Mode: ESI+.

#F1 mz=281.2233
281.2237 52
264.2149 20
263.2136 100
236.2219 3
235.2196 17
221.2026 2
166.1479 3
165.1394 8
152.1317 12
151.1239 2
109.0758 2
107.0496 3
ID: Ion C16H29N2O2+, likely [M+H]+ of C16H28N2O2; structure open. RT 4.1 min.
Peak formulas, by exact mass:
  165.1394 = C10H17N2+
  235.2196 = C15H27N2+ loss of CH2O2
  263.2136 = C16H27N2O+ loss of H2O
  281.2237 = C16H29N2O2+ (precursor)

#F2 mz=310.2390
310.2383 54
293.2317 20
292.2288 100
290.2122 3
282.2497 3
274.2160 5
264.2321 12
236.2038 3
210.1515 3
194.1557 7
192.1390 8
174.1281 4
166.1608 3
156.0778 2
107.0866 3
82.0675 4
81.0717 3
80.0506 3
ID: The ion is C18H32NO3+. RT 4.1 min.
Peak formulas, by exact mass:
  192.1390 = C12H18NO+
  194.1557 = C12H20NO+
  264.2321 = C17H30NO+ loss of CH2O2
  274.2160 = C18H28NO+ loss of 2 H2O
  292.2288 = C18H30NO2+ loss of H2O
  310.2383 = C18H32NO3+ (precursor)

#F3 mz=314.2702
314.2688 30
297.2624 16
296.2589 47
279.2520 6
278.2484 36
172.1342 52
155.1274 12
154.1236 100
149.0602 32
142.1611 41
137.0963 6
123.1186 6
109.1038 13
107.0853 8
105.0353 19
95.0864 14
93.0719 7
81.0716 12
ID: The ion is C18H36NO3+. RT 4.8 min.
Peak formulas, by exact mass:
  81.0716 = C6H9+
  93.0719 = C7H9+
  95.0864 = C7H11+
  105.0353 = C7H5O+
  107.0853 = C8H11+
  123.1186 = C9H15+
  137.0963 = C9H13O+
  142.1611 = C9H20N+
  154.1236 = C9H16NO+
  172.1342 = C9H18NO2+
  278.2484 = C18H32NO+ loss of 2 H2O
  296.2589 = C18H34NO2+ loss of H2O
  314.2688 = C18H36NO3+ (precursor)

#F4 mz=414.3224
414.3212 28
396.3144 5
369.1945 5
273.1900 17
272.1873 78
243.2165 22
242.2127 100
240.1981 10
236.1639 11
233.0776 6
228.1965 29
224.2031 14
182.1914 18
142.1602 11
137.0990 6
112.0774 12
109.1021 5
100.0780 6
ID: The ion is C23H44NO5+. RT 4.9 min.
Peak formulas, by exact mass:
  109.1021 = C8H13+
  112.0774 = C6H10NO+
  142.1602 = C9H20N+
  182.1914 = C12H24N+
  224.2031 = C14H26NO+
  228.1965 = C13H26NO2+
  240.1981 = C14H26NO2+
  242.2127 = C14H28NO2+
  272.1873 = C14H26NO4+
  396.3144 = C23H42NO4+ loss of H2O
  414.3212 = C23H44NO5+ (precursor)

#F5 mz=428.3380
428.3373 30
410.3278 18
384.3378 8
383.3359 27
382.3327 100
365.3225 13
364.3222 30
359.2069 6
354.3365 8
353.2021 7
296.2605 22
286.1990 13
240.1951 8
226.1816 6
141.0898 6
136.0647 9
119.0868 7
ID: Best ion formula, uncertain: C24H46NO5+. RT 5.3 min.
Peak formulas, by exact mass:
  119.0868 = C9H11+
  141.0898 = C8H13O2+
  226.1816 = C13H24NO2+
  240.1951 = C14H26NO2+
  286.1990 = C15H28NO4+
  296.2605 = C18H34NO2+
  354.3365 = C22H44NO2+ loss of C2H2O3
  364.3222 = C23H42NO2+ loss of CH2O2 + H2O
  382.3327 = C23H44NO3+ loss of CH2O2
  410.3278 = C24H44NO4+ loss of H2O
  428.3373 = C24H46NO5+ (precursor)
Chance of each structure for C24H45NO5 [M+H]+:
  CCC(C)C(NC(=O)CCCCCCCCCCCCCCCCC(=O)O)C(=O)O (in silico) (10%)
  CC(C)CC(NC(=O)CCCCCCCCCCCCCCCCC(=O)O)C(=O)O (in silico) (4%)
  other (86%)

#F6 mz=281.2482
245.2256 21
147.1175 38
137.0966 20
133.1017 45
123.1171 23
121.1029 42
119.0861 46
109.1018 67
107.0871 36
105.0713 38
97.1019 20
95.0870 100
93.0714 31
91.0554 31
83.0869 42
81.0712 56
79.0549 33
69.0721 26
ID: The ion is C18H33O2+. Class: Fatty Acyls. RT 6.0 min.
Peak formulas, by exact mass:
  79.0549 = C6H7+
  81.0712 = C6H9+
  83.0869 = C6H11+
  91.0554 = C7H7+
  93.0714 = C7H9+
  95.0870 = C7H11+
  97.1019 = C7H13+
  105.0713 = C8H9+
  107.0871 = C8H11+
  109.1018 = C8H13+
  119.0861 = C9H11+
  121.1029 = C9H13+
  123.1171 = C9H15+
  133.1017 = C10H13+
  137.0966 = C9H13O+
  147.1175 = C11H15+
  245.2256 = C18H29+ loss of 2 H2O

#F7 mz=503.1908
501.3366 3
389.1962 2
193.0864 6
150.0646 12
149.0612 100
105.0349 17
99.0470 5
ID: Ion C26H31O10+, likely [M+H]+ of C26H30O10; structure open. Class: Benzene and substituted derivatives. RT 6.1 min.
Peak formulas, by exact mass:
  105.0349 = C7H5O+
  149.0612 = C9H9O2+
  193.0864 = C11H13O3+
Chance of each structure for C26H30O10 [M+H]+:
  O=C(CCC(=O)OCCOCCOC(=O)c1ccccc1)OCCOCCOC(=O)c1ccccc1 (in silico) (22%)
  other (78%)

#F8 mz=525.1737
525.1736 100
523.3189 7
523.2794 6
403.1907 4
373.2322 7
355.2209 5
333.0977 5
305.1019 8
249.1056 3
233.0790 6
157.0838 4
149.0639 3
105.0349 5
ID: Ion C26H30NaO10+, likely [M+Na]+ of C26H30O10; structure open. This ion alone may not settle the call. RT 6.1 min.
Peak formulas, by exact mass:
  105.0349 = C7H5O+
  157.0838 = C6H14NaO3+
  403.1907 = C24H28NaO4+
  525.1736 = C26H30NaO10+ (precursor)

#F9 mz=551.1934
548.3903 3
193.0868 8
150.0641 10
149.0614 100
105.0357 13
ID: The ion is C30H31O10+. Class: Benzene and substituted derivatives. RT 6.6 min.
Peak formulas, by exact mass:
  149.0614 = C9H9O2+
  193.0868 = C11H13O3+

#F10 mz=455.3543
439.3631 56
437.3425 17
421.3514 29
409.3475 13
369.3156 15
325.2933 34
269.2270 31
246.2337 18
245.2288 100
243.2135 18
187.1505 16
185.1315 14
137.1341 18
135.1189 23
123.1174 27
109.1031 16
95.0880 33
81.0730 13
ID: The ion is C30H47O3+. RT 7.8 min.
Peak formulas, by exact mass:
  109.1031 = C8H13+
  123.1174 = C9H15+
  135.1189 = C10H15+
  137.1341 = C10H17+
  185.1315 = C14H17+
  187.1505 = C14H19+
  243.2135 = C18H27+
  245.2288 = C18H29+
  269.2270 = C20H29+
  325.2933 = C24H37+
  369.3156 = C26H41O+ loss of C4H6O2
  409.3475 = C29H45O+ loss of CH2O2
  437.3425 = C30H45O2+ loss of H2O

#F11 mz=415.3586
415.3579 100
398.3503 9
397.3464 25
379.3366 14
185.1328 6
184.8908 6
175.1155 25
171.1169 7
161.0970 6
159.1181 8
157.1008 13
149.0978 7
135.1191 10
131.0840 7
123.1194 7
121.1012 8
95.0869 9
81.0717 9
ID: The ion is C28H47O2+. Class: Steroids and steroid derivatives. RT 9.0 min.
Peak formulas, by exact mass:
  81.0717 = C6H9+
  95.0869 = C7H11+
  121.1012 = C9H13+
  131.0840 = C10H11+
  149.0978 = C10H13O+
  157.1008 = C12H13+
  159.1181 = C12H15+
  161.0970 = C11H13O+
  171.1169 = C13H15+
  185.1328 = C14H17+
  379.3366 = C28H43+ loss of 2 H2O
  397.3464 = C28H45O+ loss of H2O
  415.3579 = C28H47O2+ (precursor)
Chance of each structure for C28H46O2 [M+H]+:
  CC(CCCC(C)(C)C)C1CCC2C3C(=O)C=C4CC(O)CCC4(C)C3CCC12C (14%)
  C=C1C(=CC=C2CCCC3(C)C2CCC3C(C)CCC(C)C(C)C)CC(O)CC1O (10%)
  CC(C)=C(C)CCC(C)C1C(O)CC2C3CC=C4CC(O)CCC4(C)C3CCC21C (5%)
  other (71%)

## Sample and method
Sample origin: Homo sapiens
Acquired on: maXis
Preparation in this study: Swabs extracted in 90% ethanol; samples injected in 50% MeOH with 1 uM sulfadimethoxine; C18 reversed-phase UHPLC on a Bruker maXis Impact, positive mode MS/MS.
Sample metadata: clinical group: pregnant; method: C18 RP-UHPLC, positive, Bruker maXis Impact; material: rectal swab; treatment: after probiotic supplement
Study: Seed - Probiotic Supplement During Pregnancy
